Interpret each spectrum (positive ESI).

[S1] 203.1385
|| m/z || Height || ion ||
|| 100.076 || 999 || C5H10NO+ ||
|| 86.097 || 429 || C5H12N+ ||
|| 203.139 || 290 || precursor ||
|| 143.118 || 185 || C7H15N2O+ ||
|| 114.091 || 176 || C6H12NO+ ||
|| 98.096 || 98 || C6H12N+ ||
|| 126.091 || 86 || C7H12NO+ ||
|| 84.081 || 80 || C5H10N+ ||
|| 186.149 || 40 ||  ||
|| 72.045 || 35 ||  ||
|| 72.081 || 34 ||  ||
|| 125.107 || 33 ||  ||
|| 185.128 || 30 ||  ||
|| 186.112 || 24 ||  ||
|| 144.102 || 23 ||  ||
|| 69.024 || 17 ||  ||
|| 69.026 || 14 ||  ||
|| 93.983 || 11 ||  ||
|| 69.030 || 11 ||  ||
|| 129.102 || 11 ||  ||
|| 93.979 || 10 ||  ||
Best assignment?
Composition C9H19N2O3+; not identified further. Confidence 0.99. Retention time: 1.1 min.

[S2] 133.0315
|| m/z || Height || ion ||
|| 87.026 || 999 || C4H7S+ ||
|| 61.011 || 759 || C2H5S+ ||
|| 133.031 || 271 || precursor ||
|| 58.996 || 115 || C2H3S+ ||
|| 85.029 || 102 || C4H5O2+ ||
|| 53.039 || 97 || C4H5+ ||
|| 105.000 || 79 || C3H5O2S+ ||
|| 103.946 || 64 ||  ||
|| 123.951 || 62 ||  ||
|| 123.946 || 60 ||  ||
|| 57.034 || 58 || C3H5O+ ||
|| 54.953 || 52 ||  ||
|| 52.896 || 50 ||  ||
What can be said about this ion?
Likely formula C5H8O2S ([M+H]+, ion C5H9O2S+). Confidence 0.91. Retention time: 1.2 min.
Ranked candidates for C5H8O2S [M+H]+: 3-methylsulfanyloxolan-2-one, CSC1CCOC1=O: 0.42; none of these: 0.58

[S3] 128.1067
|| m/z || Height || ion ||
|| 69.070 || 999 || C5H9+ ||
|| 86.097 || 840 || C5H12N+ ||
|| 60.045 || 380 || C2H6NO+ ||
|| 128.107 || 157 || precursor ||
|| 72.045 || 111 || C3H6NO+ ||
|| 68.922 || 96 ||  ||
|| 123.951 || 93 ||  ||
|| 75.986 || 83 ||  ||
|| 123.958 || 76 ||  ||
|| 96.091 || 69 ||  ||
|| 66.905 || 62 ||  ||
What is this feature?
Composition C7H14NO+; not identified further. May be an in-source fragment. Confidence 1.00. Retention time: 1.2 min.

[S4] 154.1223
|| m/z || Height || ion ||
|| 154.122 || 999 || precursor ||
|| 96.081 || 109 || C6H10N+ ||
|| 84.081 || 103 || C5H10N+ ||
|| 70.065 || 33 || C4H8N+ ||
|| 81.045 || 23 ||  ||
|| 56.050 || 19 || C3H6N+ ||
|| 112.112 || 18 || C7H14N+ ||
|| 136.112 || 16 || C9H14N+ ||
|| 108.080 || 14 || C7H10N+ ||
|| 72.081 || 9 || C4H10N+ ||
|| 111.038 || 9 ||  ||
|| 75.988 || 8 ||  ||
|| 122.071 || 8 ||  ||
|| 71.049 || 8 || C4H7O+ ||
|| 126.091 || 8 || C7H12NO+ ||
|| 94.002 || 7 ||  ||
|| 137.107 || 6 ||  ||
Identity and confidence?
Composition C9H16NO+; not identified further. Confidence 0.98. Retention time: 1.2 min.

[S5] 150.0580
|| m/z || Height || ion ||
|| 56.050 || 999 || C3H6N+ ||
|| 104.053 || 698 || C4H10NS+ ||
|| 133.031 || 420 || C5H9O2S+ ||
|| 61.011 || 384 || C2H5S+ ||
|| 102.055 || 191 || C4H8NO2+ ||
|| 87.026 || 85 || C4H7S+ ||
|| 74.060 || 60 || C3H8NO+ ||
|| 150.058 || 54 || precursor ||
|| 74.024 || 40 || C2H4NO2+ ||
|| 84.044 || 26 || C4H6NO+ ||
|| 85.029 || 23 || C4H5O2+ ||
What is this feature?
Putatively Methionine (C5H11NO2S, [M+H]+): CSCCC(N)C(=O)O Isomers are not excluded. Retention time: 1.2 min.

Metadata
Run type: pooled QC
Method: positive ionization, MS/MS, C18 HPLC-HRMS
Study: Comparative metabolomics with Metaboseek reveals functions of peroxisomal alpha-oxidation in C. elegans
Keywords: metabolomics, C. elegans, alpha-oxidation, beta-oxidation, peroxisome, comparative
